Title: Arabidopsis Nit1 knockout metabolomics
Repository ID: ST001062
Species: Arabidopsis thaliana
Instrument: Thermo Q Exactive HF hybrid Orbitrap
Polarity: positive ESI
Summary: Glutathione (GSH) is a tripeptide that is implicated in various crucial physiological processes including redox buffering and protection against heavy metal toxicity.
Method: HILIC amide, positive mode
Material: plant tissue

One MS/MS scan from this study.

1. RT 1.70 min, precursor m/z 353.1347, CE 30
160.076(1000) C10H10NO+; 336.108(183) C16H18NO7+; 214.107(25)
Annotation?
Composition C16H21N2O7+; not identified further. Confidence 0.99.
Ranked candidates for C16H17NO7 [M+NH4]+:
  Nc1ccc2cc(OC3OC(C(=O)O)C(O)C(O)C3O)ccc2c1, p=0.10
  Nc1c(OC2OC(C(=O)O)C(O)C(O)C2O)ccc2ccccc12, p=0.04
  something else, p=0.86
